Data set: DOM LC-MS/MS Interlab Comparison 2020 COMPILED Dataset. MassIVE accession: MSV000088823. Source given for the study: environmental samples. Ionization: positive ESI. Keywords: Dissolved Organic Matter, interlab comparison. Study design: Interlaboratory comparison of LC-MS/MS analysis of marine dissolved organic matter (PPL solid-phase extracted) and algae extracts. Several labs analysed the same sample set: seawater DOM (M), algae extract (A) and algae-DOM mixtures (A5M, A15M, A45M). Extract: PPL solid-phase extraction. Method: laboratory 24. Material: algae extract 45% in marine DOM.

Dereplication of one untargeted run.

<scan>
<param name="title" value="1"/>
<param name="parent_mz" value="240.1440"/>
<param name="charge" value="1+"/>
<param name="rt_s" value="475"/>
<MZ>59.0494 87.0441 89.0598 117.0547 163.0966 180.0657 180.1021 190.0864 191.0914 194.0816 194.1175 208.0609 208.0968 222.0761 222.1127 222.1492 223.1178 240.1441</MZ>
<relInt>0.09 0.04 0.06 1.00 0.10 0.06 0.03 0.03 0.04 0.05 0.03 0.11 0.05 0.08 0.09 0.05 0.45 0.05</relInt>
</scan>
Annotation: Ion C9H22NO6+, likely [M+NH4]+ of C9H18O6; structure open.
Possible structures for C9H18O6 [M+NH4]+ (probability): methyl 2-[2-[2-(2-hydroxyethoxy)ethoxy]ethoxy]acetate, COC(=O)COCCOCCOCCO 44% | 2-[2-(2-hydroxyethoxy)ethoxy]ethyl 2-methoxyacetate, COCC(=O)OCCOCCOCCO 4% | other 52%
Peak formulas, by exact mass: m/z 59.0494 C3H7O+ loss of C6H15NO5 | m/z 87.0441 C4H7O2+ loss of C5H15NO4 | m/z 89.0598 C4H9O2+ loss of C5H13NO4 | m/z 117.0547 C5H9O3+ loss of C4H13NO3 | m/z 163.0966 C7H15O4+ loss of C2H7NO2 | m/z 223.1178 C9H19O6+ loss of NH3 | m/z 240.1441 C9H22NO6+ precursor

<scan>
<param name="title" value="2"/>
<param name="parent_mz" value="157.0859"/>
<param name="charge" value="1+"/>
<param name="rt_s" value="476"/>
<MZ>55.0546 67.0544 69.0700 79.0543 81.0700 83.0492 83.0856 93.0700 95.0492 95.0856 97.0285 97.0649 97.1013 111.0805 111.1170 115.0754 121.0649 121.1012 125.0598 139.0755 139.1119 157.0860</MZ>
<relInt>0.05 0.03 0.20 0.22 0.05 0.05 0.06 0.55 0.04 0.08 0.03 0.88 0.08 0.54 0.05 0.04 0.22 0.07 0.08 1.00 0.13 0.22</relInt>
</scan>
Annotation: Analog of Terrein (CC=CC1=CC(=O)C(O)C1O); mass difference +2.0157, +H2. That gives C8H12O3 ([M+H]+). The formula is firmer than the structure.
Peak formulas, by exact mass: m/z 79.0543 C6H7+ loss of C2H6O3 | m/z 81.0700 C6H9+ loss of C2H4O3 | m/z 83.0856 C6H11+ loss of C2H2O3 | m/z 93.0700 C7H9+ loss of CH2O2 + H2O | m/z 95.0492 C6H7O+ loss of C2H6O2 | m/z 95.0856 C7H11+ loss of CH2O3 | m/z 97.0649 C6H9O+ loss of C2H4O2 | m/z 111.0805 C7H11O+ loss of CH2O2 | m/z 121.0649 C8H9O+ loss of 2 H2O | m/z 139.0755 C8H11O2+ loss of H2O | m/z 157.0860 C8H13O3+ precursor

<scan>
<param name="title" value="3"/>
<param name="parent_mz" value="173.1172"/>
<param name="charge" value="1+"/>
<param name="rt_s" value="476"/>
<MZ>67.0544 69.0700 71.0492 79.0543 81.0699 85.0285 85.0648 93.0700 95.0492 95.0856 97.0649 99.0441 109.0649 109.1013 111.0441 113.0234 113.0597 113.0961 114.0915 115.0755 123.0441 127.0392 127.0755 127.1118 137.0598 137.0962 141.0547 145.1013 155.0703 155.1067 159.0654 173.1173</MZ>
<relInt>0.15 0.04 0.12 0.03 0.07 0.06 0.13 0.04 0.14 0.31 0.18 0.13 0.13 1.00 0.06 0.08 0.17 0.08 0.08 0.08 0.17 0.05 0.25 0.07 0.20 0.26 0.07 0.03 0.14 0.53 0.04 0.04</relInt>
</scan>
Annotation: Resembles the [M+H]+ spectrum of gamma-Decalactone (CCCCCCC1CCC(=O)O1, m/z 171.1380); the precursor differs by +O -CH2. Likely C9H16O3, observed as [M+H]+. Treat the relationship as a lead only.
Peak formulas, by exact mass: m/z 67.0544 C5H7+ loss of C4H10O3 | m/z 69.0700 C5H9+ loss of C4H8O3 | m/z 71.0492 C4H7O+ loss of C5H10O2 | m/z 79.0543 C6H7+ loss of C3H10O3 | m/z 81.0699 C6H9+ loss of C3H8O3 | m/z 85.0285 C4H5O2+ loss of C5H12O | m/z 85.0648 C5H9O+ loss of C4H8O2 | m/z 93.0700 C7H9+ loss of C2H8O3 | m/z 95.0492 C6H7O+ loss of C3H10O2 | m/z 95.0856 C7H11+ loss of C2H6O3 | m/z 97.0649 C6H9O+ loss of C3H8O2 | m/z 99.0441 C5H7O2+ loss of C4H10O | m/z 109.0649 C7H9O+ loss of C2H8O2 | m/z 109.1013 C8H13+ loss of CH2O2 + H2O | m/z 111.0441 C6H7O2+ loss of C3H10O | m/z 113.0597 C6H9O2+ loss of C3H8O | m/z 113.0961 C7H13O+ loss of C2H4O2 | m/z 115.0755 C6H11O2+ loss of C3H6O | m/z 127.0755 C7H11O2+ loss of C2H6O | m/z 137.0962 C9H13O+ loss of 2 H2O | m/z 155.1067 C9H15O2+ loss of H2O | m/z 173.1173 C9H17O3+ precursor

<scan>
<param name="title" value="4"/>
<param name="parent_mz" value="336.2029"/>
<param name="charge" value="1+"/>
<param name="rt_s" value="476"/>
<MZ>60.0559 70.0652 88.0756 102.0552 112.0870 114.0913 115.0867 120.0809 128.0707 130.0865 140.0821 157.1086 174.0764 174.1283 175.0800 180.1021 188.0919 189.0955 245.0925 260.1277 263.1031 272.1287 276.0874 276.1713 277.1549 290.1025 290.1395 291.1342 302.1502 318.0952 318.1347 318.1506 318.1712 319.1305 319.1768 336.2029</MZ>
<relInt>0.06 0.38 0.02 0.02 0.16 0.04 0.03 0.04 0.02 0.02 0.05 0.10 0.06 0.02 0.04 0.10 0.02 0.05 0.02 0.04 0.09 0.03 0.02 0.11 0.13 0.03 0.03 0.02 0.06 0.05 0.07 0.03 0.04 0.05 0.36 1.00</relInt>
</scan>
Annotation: Ion C16H26N5O3+, likely [M+H]+ of C16H25N5O3; structure open. Class: Carboxylic acids and derivatives.
Peak formulas, by exact mass: m/z 70.0652 C4H8N+ | m/z 88.0756 C4H10NO+ | m/z 102.0552 C4H8NO2+ | m/z 112.0870 C5H10N3+ | m/z 115.0867 C5H11N2O+ | m/z 120.0809 C8H10N+ | m/z 128.0707 C6H10NO2+ | m/z 130.0865 C6H12NO2+ | m/z 140.0821 C6H10N3O+ loss of C10H16N2O2 | m/z 157.1086 C6H13N4O+ loss of C10H13NO2 | m/z 174.1283 C12H16N+ loss of C4H10N4O3 | m/z 180.1021 C10H14NO2+ loss of C6H12N4O | m/z 276.1713 C15H22N3O2+ loss of CH4N2O | m/z 277.1549 C15H21N2O3+ loss of CH5N3 | m/z 319.1768 C16H23N4O3+ loss of NH3 | m/z 336.2029 C16H26N5O3+ precursor

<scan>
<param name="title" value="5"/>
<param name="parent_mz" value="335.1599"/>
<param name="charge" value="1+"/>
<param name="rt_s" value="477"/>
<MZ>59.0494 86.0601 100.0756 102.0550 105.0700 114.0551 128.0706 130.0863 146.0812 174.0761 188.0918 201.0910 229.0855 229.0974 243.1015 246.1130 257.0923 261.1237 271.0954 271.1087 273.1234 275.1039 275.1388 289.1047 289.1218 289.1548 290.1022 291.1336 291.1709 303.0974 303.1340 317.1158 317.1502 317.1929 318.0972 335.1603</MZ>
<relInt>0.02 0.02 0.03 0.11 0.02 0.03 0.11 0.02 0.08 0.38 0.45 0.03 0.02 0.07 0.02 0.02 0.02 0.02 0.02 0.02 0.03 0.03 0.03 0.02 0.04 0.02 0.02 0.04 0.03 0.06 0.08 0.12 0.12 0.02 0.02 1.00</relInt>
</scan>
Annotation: Ion C17H23N2O5+, likely [M+H]+ of C17H22N2O5; structure open.
Peak formulas, by exact mass: m/z 59.0494 C3H7O+ | m/z 100.0756 C5H10NO+ | m/z 102.0550 C4H8NO2+ | m/z 105.0700 C8H9+ | m/z 114.0551 C5H8NO2+ | m/z 128.0706 C6H10NO2+ | m/z 130.0863 C6H12NO2+ | m/z 146.0812 C6H12NO3+ loss of C11H11NO2 | m/z 174.0761 C7H12NO4+ loss of C10H11NO | m/z 188.0918 C8H14NO4+ loss of C9H9NO | m/z 201.0910 C13H13O2+ loss of C4H10N2O3 | m/z 229.0855 C14H13O3+ loss of C3H10N2O2 | m/z 229.0974 C13H13N2O2+ loss of C4H10O3 | m/z 243.1015 C15H15O3+ loss of C2H8N2O2 | m/z 246.1130 C14H16NO3+ loss of C3H7NO2 | m/z 257.0923 C14H13N2O3+ loss of C3H10O2 | m/z 271.1087 C15H15N2O3+ loss of C2H8O2 | m/z 273.1234 C15H17N2O3+ loss of C2H6O2 | m/z 275.1388 C15H19N2O3+ loss of C2H4O2 | m/z 289.1548 C16H21N2O3+ loss of CH2O2 | m/z 290.1022 C15H16NO5+ loss of C2H7N | m/z 291.1336 C15H19N2O4+ loss of C2H4O | m/z 291.1709 C16H23N2O3+ loss of CO2 | m/z 303.1340 C16H19N2O4+ loss of CH4O | m/z 317.1502 C17H21N2O4+ loss of H2O | m/z 335.1603 C17H23N2O5+ precursor

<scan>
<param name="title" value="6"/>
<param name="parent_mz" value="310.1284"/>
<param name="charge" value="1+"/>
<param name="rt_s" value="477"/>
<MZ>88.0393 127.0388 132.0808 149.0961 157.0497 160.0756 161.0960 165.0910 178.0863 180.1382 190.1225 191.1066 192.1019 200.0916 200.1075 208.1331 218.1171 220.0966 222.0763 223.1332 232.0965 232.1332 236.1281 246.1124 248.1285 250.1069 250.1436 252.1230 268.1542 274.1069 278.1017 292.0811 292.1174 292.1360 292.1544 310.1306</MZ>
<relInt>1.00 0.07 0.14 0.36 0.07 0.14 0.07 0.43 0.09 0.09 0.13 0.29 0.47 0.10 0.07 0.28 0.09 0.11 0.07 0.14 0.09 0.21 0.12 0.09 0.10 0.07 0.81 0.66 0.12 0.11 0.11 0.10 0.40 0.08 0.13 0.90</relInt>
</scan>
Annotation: Ion formula C15H20NO6+; adduct and structure open.
Peak formulas, by exact mass: m/z 88.0393 C3H6NO2+ | m/z 127.0388 C6H7O3+ loss of C9H13NO3 | m/z 132.0808 C9H10N+ loss of C6H10O6 | m/z 149.0961 C10H13O+ loss of C5H7NO5 | m/z 157.0497 C7H9O4+ loss of C8H11NO2 | m/z 160.0756 C10H10NO+ loss of C5H10O5 | m/z 161.0960 C11H13O+ loss of C4H7NO5 | m/z 165.0910 C10H13O2+ loss of C5H7NO4 | m/z 178.0863 C10H12NO2+ loss of C5H8O4 | m/z 180.1382 C11H18NO+ loss of C4H2O5 | m/z 190.1225 C12H16NO+ loss of C3H4O5 | m/z 191.1066 C12H15O2+ loss of C3H5NO4 | m/z 192.1019 C11H14NO2+ loss of C4H6O4 | m/z 200.0916 C9H14NO4+ loss of C6H6O2 | m/z 200.1075 C13H14NO+ loss of C2H6O5 | m/z 208.1331 C12H18NO2+ loss of C3H2O4 | m/z 218.1171 C13H16NO2+ loss of C2H4O4 | m/z 220.0966 C12H14NO3+ loss of C3H6O3 | m/z 222.0763 C11H12NO4+ loss of C4H8O2 | m/z 223.1332 C13H19O3+ loss of C2HNO3 | m/z 232.0965 C13H14NO3+ loss of C2H6O3 | m/z 232.1332 C14H18NO2+ loss of CH2O4 | m/z 236.1281 C13H18NO3+ loss of C2H2O3 | m/z 246.1124 C14H16NO3+ loss of CH2O2 + H2O | m/z 248.1285 C14H18NO3+ loss of CH2O3 | m/z 250.1069 C13H16NO4+ loss of C2H4O2 | m/z 252.1230 C13H18NO4+ loss of C2H2O2 | m/z 274.1069 C15H16NO4+ loss of 2 H2O | m/z 278.1017 C14H16NO5+ loss of CH4O | m/z 292.1174 C15H18NO5+ loss of H2O | m/z 310.1306 C15H20NO6+ precursor

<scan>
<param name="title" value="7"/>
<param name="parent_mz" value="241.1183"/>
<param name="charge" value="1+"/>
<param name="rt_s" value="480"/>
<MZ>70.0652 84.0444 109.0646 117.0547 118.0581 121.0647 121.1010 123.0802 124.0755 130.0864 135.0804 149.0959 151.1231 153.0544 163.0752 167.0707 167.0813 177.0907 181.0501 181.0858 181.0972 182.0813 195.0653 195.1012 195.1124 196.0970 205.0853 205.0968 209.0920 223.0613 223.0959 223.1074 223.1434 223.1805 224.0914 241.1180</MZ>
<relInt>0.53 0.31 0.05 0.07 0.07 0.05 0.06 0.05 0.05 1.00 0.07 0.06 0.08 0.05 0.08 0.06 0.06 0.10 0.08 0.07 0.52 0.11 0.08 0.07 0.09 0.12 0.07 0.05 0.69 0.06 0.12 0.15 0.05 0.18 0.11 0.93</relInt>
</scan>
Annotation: Ion C11H17N2O4+, likely [M+H]+ of C11H16N2O4; structure open.
Peak formulas, by exact mass: m/z 70.0652 C4H8N+ loss of C7H9NO4 | m/z 84.0444 C4H6NO+ loss of C7H11NO3 | m/z 109.0646 C7H9O+ loss of C4H8N2O3 | m/z 117.0547 C5H9O3+ loss of C6H8N2O | m/z 121.0647 C8H9O+ loss of C3H8N2O3 | m/z 121.1010 C9H13+ loss of C2H4N2O4 | m/z 123.0802 C8H11O+ loss of C3H6N2O3 | m/z 124.0755 C7H10NO+ loss of C4H7NO3 | m/z 130.0864 C6H12NO2+ loss of C5H5NO2 | m/z 135.0804 C9H11O+ loss of C2H6N2O3 | m/z 149.0959 C10H13O+ loss of CH4N2O3 | m/z 151.1231 C9H15N2+ loss of C2H2O4 | m/z 153.0544 C8H9O3+ loss of C3H8N2O | m/z 163.0752 C10H11O2+ loss of CH6N2O2 | m/z 167.0707 C9H11O3+ loss of C2H6N2O | m/z 167.0813 C8H11N2O2+ loss of C3H6O2 | m/z 181.0501 C9H9O4+ loss of C2H8N2 | m/z 181.0858 C10H13O3+ loss of CH4N2O | m/z 181.0972 C9H13N2O2+ loss of C2H4O2 | m/z 182.0813 C9H12NO3+ loss of C2H5NO | m/z 195.0653 C10H11O4+ loss of CH6N2 | m/z 195.1124 C10H15N2O2+ loss of CH2O2 | m/z 196.0970 C10H14NO3+ loss of CH3NO | m/z 205.0968 C11H13N2O2+ loss of 2 H2O | m/z 209.0920 C10H13N2O3+ loss of CH4O | m/z 223.1074 C11H15N2O3+ loss of H2O | m/z 224.0914 C11H14NO4+ loss of NH3 | m/z 241.1180 C11H17N2O4+ precursor

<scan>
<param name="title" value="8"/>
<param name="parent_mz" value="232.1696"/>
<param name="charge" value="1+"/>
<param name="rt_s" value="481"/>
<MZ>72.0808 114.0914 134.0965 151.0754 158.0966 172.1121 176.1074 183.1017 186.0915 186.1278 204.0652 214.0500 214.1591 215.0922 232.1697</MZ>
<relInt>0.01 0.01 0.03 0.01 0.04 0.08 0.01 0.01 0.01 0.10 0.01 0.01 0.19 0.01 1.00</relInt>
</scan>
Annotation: Ion C15H22NO+, likely [M+H]+ of C15H21NO; structure open.
Peak formulas, by exact mass: m/z 72.0808 C4H10N+ loss of C11H12O | m/z 134.0965 C9H12N+ loss of C6H10O | m/z 158.0966 C11H12N+ loss of C4H10O | m/z 172.1121 C12H14N+ loss of C3H8O | m/z 186.1278 C13H16N+ loss of C2H6O | m/z 214.1591 C15H20N+ loss of H2O | m/z 232.1697 C15H22NO+ precursor

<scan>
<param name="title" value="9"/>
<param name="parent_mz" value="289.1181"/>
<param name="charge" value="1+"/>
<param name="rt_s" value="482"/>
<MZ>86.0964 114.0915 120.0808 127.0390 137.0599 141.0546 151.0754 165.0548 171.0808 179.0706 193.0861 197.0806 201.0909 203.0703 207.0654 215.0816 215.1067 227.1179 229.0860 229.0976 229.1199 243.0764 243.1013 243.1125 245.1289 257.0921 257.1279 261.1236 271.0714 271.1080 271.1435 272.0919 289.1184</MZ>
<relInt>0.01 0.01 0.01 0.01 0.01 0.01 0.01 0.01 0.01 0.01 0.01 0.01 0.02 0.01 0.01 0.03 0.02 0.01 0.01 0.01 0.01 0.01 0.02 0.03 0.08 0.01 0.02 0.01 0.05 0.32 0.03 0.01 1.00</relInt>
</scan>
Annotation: Ion formula C15H17N2O4+; adduct and structure open.
Peak formulas, by exact mass: m/z 86.0964 C5H12N+ | m/z 137.0599 C8H9O2+ loss of C7H8N2O2 | m/z 201.0909 C13H13O2+ loss of C2H4N2O2 | m/z 215.0816 C12H11N2O2+ loss of C3H6O2 | m/z 215.1067 C14H15O2+ loss of CH2N2O2 | m/z 227.1179 C14H15N2O+ loss of CH2O3 | m/z 229.0976 C13H13N2O2+ loss of C2H4O2 | m/z 243.1125 C14H15N2O2+ loss of CH2O2 | m/z 245.1289 C14H17N2O2+ loss of CO2 | m/z 261.1236 C14H17N2O3+ loss of CO | m/z 271.1080 C15H15N2O3+ loss of H2O | m/z 272.0919 C15H14NO4+ loss of NH3 | m/z 289.1184 C15H17N2O4+ precursor

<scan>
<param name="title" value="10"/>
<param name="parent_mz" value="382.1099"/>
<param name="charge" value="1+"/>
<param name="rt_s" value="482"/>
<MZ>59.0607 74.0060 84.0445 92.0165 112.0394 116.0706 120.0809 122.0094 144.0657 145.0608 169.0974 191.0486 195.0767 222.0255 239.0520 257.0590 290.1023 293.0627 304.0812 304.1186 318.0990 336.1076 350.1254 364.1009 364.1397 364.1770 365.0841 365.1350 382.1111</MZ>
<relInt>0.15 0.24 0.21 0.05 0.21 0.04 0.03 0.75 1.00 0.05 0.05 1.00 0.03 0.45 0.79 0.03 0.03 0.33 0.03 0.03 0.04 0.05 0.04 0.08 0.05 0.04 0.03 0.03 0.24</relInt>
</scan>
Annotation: Ion C13H24N3O6S2+, likely [M+H]+ of C13H23N3O6S2; structure open.
Peak formulas, by exact mass: m/z 59.0607 C2H7N2+ | m/z 74.0060 C2H4NS+ | m/z 84.0445 C4H6NO+ | m/z 92.0165 C2H6NOS+ | m/z 112.0394 C5H6NO2+ | m/z 116.0706 C5H10NO2+ | m/z 144.0657 C6H10NO3+ | m/z 145.0608 C5H9N2O3+ | m/z 169.0974 C8H13N2O2+ | m/z 191.0486 C6H11N2O3S+ loss of C7H13NO3S | m/z 222.0255 C7H12NO3S2+ loss of C6H12N2O3 | m/z 239.0520 C7H15N2O3S2+ loss of C6H9NO3 | m/z 293.0627 C10H17N2O4S2+ loss of C3H7NO2 | m/z 364.1009 C13H22N3O5S2+ loss of H2O | m/z 382.1111 C13H24N3O6S2+ precursor

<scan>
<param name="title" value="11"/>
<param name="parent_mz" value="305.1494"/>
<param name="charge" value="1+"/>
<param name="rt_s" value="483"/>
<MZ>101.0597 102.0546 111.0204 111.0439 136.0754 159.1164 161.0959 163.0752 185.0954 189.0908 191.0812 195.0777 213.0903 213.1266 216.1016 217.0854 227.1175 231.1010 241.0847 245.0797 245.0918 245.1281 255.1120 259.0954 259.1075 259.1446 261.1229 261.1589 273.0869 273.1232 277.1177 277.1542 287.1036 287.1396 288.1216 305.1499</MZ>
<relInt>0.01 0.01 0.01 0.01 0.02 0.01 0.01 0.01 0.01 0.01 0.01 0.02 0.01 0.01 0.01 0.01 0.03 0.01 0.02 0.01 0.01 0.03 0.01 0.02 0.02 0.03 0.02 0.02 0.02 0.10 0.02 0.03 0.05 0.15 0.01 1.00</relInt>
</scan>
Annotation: Ion formula C16H21N2O4+; adduct and structure open.
Peak formulas, by exact mass: m/z 101.0597 C5H9O2+ | m/z 102.0546 C4H8NO2+ | m/z 111.0439 C6H7O2+ loss of C10H14N2O2 | m/z 136.0754 C8H10NO+ loss of C8H11NO3 | m/z 159.1164 C12H15+ loss of C4H6N2O4 | m/z 161.0959 C11H13O+ loss of C5H8N2O3 | m/z 163.0752 C10H11O2+ loss of C6H10N2O2 | m/z 185.0954 C13H13O+ loss of C3H8N2O3 | m/z 189.0908 C12H13O2+ loss of C4H8N2O2 | m/z 191.0812 C10H11N2O2+ loss of C6H10O2 | m/z 213.0903 C14H13O2+ loss of C2H8N2O2 | m/z 213.1266 C15H17O+ loss of CH4N2O3 | m/z 216.1016 C13H14NO2+ loss of C3H7NO2 | m/z 217.0854 C13H13O3+ loss of C3H8N2O | m/z 227.1175 C14H15N2O+ loss of C2H6O3 | m/z 231.1010 C14H15O3+ loss of C2H6N2O | m/z 245.0918 C13H13N2O3+ loss of C3H8O | m/z 245.1281 C14H17N2O2+ loss of C2H4O2 | m/z 259.1075 C14H15N2O3+ loss of C2H6O | m/z 259.1446 C15H19N2O2+ loss of CH2O2 | m/z 261.1229 C14H17N2O3+ loss of C2H4O | m/z 273.1232 C15H17N2O3+ loss of CH4O | m/z 277.1177 C14H17N2O4+ loss of C2H4 | m/z 277.1542 C15H21N2O3+ loss of CO | m/z 287.1396 C16H19N2O3+ loss of H2O | m/z 305.1499 C16H21N2O4+ precursor

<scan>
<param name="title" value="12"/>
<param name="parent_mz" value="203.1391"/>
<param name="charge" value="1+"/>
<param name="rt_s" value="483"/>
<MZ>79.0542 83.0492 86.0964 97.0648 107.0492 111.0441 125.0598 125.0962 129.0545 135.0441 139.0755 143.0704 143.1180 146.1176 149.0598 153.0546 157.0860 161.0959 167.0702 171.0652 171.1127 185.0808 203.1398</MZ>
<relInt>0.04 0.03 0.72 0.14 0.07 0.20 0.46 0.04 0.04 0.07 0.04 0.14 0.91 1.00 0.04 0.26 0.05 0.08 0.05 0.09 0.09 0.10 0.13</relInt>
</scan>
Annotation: Ion C9H19N2O3+, likely [M+H]+ of C9H18N2O3; structure open.
Possible structures for C9H18N2O3 [M+H]+ (probability): methyl (2S)-2-[(2-aminoacetyl)amino]-4-methylpentanoate, COC(=O)C(CC(C)C)NC(=O)CN 27% | other 73%
Peak formulas, by exact mass: m/z 86.0964 C5H12N+ loss of C4H7NO3 | m/z 97.0648 C6H9O+ loss of C3H10N2O2 | m/z 107.0492 C7H7O+ loss of C2H12N2O2 | m/z 111.0441 C6H7O2+ loss of C3H12N2O | m/z 125.0598 C7H9O2+ loss of C2H10N2O | m/z 129.0545 C6H9O3+ loss of C3H10N2 | m/z 139.0755 C8H11O2+ loss of CH8N2O | m/z 143.0704 C7H11O3+ loss of C2H8N2 | m/z 143.1180 C7H15N2O+ loss of C2H4O2 | m/z 146.1176 C7H16NO2+ loss of C2H3NO | m/z 157.0860 C8H13O3+ loss of CH6N2 | m/z 171.1127 C8H15N2O2+ loss of CH4O | m/z 203.1398 C9H19N2O3+ precursor

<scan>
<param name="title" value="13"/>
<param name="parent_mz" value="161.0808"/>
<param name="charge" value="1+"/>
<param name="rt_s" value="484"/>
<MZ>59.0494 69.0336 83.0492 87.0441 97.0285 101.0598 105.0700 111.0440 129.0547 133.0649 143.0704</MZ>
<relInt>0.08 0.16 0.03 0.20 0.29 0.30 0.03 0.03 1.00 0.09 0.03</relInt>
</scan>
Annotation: Ion C7H13O4+, likely [M+H]+ of C7H12O4; structure open.
Peak formulas, by exact mass: m/z 59.0494 C3H7O+ loss of C4H6O3 | m/z 69.0336 C4H5O+ loss of C3H8O3 | m/z 87.0441 C4H7O2+ loss of C3H6O2 | m/z 97.0285 C5H5O2+ loss of C2H8O2 | m/z 101.0598 C5H9O2+ loss of C2H4O2 | m/z 129.0547 C6H9O3+ loss of CH4O

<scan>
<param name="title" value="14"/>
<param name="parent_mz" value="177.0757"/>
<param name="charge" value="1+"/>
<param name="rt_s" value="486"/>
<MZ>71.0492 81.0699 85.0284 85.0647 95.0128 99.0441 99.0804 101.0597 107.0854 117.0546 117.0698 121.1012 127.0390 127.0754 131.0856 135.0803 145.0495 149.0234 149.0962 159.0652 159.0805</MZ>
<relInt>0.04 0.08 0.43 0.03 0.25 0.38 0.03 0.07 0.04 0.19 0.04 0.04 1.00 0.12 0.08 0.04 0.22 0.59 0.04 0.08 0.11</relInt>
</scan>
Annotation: Ion C7H13O5+, likely [M+H]+ of C7H12O5; structure open.
Peak formulas, by exact mass: m/z 71.0492 C4H7O+ loss of C3H6O4 | m/z 81.0699 C6H9+ loss of CH4O5 | m/z 85.0284 C4H5O2+ loss of C3H8O3 | m/z 95.0128 C5H3O2+ loss of C2H10O3 | m/z 99.0441 C5H7O2+ loss of C2H6O3 | m/z 101.0597 C5H9O2+ loss of C2H4O3 | m/z 117.0546 C5H9O3+ loss of C2H4O2 | m/z 127.0390 C6H7O3+ loss of CH6O2 | m/z 145.0495 C6H9O4+ loss of CH4O | m/z 159.0652 C7H11O4+ loss of H2O

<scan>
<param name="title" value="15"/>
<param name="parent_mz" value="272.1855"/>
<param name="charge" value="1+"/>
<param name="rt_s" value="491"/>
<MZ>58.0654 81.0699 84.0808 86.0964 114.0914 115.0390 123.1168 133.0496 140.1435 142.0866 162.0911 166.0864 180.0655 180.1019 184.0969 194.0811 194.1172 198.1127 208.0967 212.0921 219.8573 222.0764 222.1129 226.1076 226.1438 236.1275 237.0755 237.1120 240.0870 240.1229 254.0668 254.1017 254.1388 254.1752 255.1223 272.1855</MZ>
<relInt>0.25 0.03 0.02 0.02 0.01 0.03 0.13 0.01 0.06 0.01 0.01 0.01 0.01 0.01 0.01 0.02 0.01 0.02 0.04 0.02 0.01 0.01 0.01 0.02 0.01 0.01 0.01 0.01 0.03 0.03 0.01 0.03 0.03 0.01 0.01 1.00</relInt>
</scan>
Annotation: Ion C14H26NO4+, likely [M+H]+ of C14H25NO4; structure open.
Possible structures for C14H25NO4 [M+H]+ (probability): CC1(C)CC(OC(=O)CCCC(=O)O)CC(C)(C)N1 18% | COC(=O)CCC(=O)OC1CC(C)(C)NC(C)(C)C1 7% | other 75%
Peak formulas, by exact mass: m/z 58.0654 C3H8N+ | m/z 81.0699 C6H9+ loss of C8H17NO4 | m/z 84.0808 C5H10N+ loss of C9H16O4 | m/z 86.0964 C5H12N+ loss of C9H14O4 | m/z 114.0914 C6H12NO+ loss of C8H14O3 | m/z 115.0390 C5H7O3+ loss of C9H19NO | m/z 123.1168 C9H15+ loss of C5H11NO4 | m/z 133.0496 C5H9O4+ loss of C9H17N | m/z 140.1435 C9H18N+ loss of C5H8O4 | m/z 142.0866 C7H12NO2+ loss of C7H14O2 | m/z 184.0969 C9H14NO3+ loss of C5H12O | m/z 198.1127 C10H16NO3+ loss of C4H10O | m/z 226.1438 C12H20NO3+ loss of C2H6O | m/z 254.1752 C14H24NO3+ loss of H2O | m/z 272.1855 C14H26NO4+ precursor

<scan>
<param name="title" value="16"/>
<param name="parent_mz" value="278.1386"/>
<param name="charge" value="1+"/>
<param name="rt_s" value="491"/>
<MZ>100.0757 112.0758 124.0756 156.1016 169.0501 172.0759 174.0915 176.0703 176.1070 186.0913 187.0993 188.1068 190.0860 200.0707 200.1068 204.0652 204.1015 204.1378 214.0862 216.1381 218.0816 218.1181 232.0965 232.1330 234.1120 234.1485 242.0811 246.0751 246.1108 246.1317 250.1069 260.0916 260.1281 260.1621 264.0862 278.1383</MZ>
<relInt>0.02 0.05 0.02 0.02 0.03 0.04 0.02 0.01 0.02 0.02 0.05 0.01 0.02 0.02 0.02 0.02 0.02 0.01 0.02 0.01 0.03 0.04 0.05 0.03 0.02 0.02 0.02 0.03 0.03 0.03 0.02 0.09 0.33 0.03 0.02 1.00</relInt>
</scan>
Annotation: Ion formula C15H20NO4+; adduct and structure open.
Peak formulas, by exact mass: m/z 100.0757 C5H10NO+ loss of C10H10O3 | m/z 112.0758 C6H10NO+ loss of C9H10O3 | m/z 124.0756 C7H10NO+ loss of C8H10O3 | m/z 156.1016 C8H14NO2+ loss of C7H6O2 | m/z 169.0501 C8H9O4+ loss of C7H11N | m/z 172.0759 C11H10NO+ loss of C4H10O3 | m/z 174.0915 C11H12NO+ loss of C4H8O3 | m/z 176.0703 C10H10NO2+ loss of C5H10O2 | m/z 176.1070 C11H14NO+ loss of C4H6O3 | m/z 186.0913 C12H12NO+ loss of C3H8O3 | m/z 187.0993 C12H13NO+• | m/z 188.1068 C12H14NO+ loss of C3H6O3 | m/z 190.0860 C11H12NO2+ loss of C4H8O2 | m/z 200.0707 C12H10NO2+ loss of C3H10O2 | m/z 200.1068 C13H14NO+ loss of C2H6O3 | m/z 204.0652 C11H10NO3+ loss of C4H10O | m/z 204.1015 C12H14NO2+ loss of C3H6O2 | m/z 204.1378 C13H18NO+ loss of C2H2O3 | m/z 214.0862 C13H12NO2+ loss of C2H8O2 | m/z 216.1381 C14H18NO+ loss of CH2O3 | m/z 218.0816 C12H12NO3+ loss of C3H8O | m/z 218.1181 C13H16NO2+ loss of C2H4O2 | m/z 232.0965 C13H14NO3+ loss of C2H6O | m/z 232.1330 C14H18NO2+ loss of CH2O2 | m/z 234.1120 C13H16NO3+ loss of C2H4O | m/z 234.1485 C14H20NO2+ loss of CO2 | m/z 250.1069 C13H16NO4+ loss of C2H4 | m/z 260.1281 C15H18NO3+ loss of H2O | m/z 278.1383 C15H20NO4+ precursor

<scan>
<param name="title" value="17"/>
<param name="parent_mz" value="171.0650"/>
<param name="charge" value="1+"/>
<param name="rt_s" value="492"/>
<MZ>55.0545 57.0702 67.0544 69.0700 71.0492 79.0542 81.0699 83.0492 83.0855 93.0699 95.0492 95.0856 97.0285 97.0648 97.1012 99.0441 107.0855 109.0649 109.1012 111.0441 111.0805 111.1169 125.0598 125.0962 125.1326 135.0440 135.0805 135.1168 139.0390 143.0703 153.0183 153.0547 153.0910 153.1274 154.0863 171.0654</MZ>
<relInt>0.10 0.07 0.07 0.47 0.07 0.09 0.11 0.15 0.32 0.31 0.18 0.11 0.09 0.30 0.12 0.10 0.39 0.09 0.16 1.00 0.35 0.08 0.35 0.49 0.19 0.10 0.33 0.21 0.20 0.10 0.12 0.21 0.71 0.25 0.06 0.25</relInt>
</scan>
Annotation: Ion C8H11O4+, likely [M+H]+ of C8H10O4; structure open.
Peak formulas, by exact mass: m/z 55.0545 C4H7+ loss of C4H4O4 | m/z 57.0702 C4H9+ loss of C4H2O4 | m/z 67.0544 C5H7+ loss of C3H4O4 | m/z 69.0700 C5H9+ loss of C3H2O4 | m/z 71.0492 C4H7O+ loss of C4H4O3 | m/z 79.0542 C6H7+ loss of C2H4O4 | m/z 81.0699 C6H9+ loss of C2H2O4 | m/z 83.0492 C5H7O+ loss of C3H4O3 | m/z 83.0855 C6H11+ loss of C2O4 | m/z 93.0699 C7H9+ loss of CH2O4 | m/z 95.0492 C6H7O+ loss of C2H4O3 | m/z 97.0285 C5H5O2+ loss of C3H6O2 | m/z 97.0648 C6H9O+ loss of C2H2O3 | m/z 99.0441 C5H7O2+ loss of C3H4O2 | m/z 109.0649 C7H9O+ loss of CH2O3 | m/z 111.0441 C6H7O2+ loss of C2H4O2 | m/z 125.0598 C7H9O2+ loss of CH2O2 | m/z 135.0440 C8H7O2+ loss of 2 H2O | m/z 139.0390 C7H7O3+ loss of CH4O | m/z 143.0703 C7H11O3+ loss of CO | m/z 153.0547 C8H9O3+ loss of H2O | m/z 171.0654 C8H11O4+ precursor

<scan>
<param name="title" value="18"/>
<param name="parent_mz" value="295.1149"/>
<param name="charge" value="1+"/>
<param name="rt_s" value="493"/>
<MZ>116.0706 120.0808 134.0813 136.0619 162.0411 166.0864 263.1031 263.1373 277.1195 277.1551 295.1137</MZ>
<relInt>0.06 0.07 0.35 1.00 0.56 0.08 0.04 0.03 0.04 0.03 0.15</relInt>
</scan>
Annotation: Ion formula C11H15N6O4+; adduct and structure open.
Peak formulas, by exact mass: m/z 116.0706 C5H10NO2+ loss of C6H5N5O2 | m/z 120.0808 C8H10N+ loss of C3H5N5O4 | m/z 134.0813 C5H12NO3+ loss of C6H3N5O | m/z 136.0619 C5H6N5+ loss of C6H9NO4 | m/z 162.0411 C6H4N5O+ loss of C5H11NO3 | m/z 295.1137 C11H15N6O4+ precursor
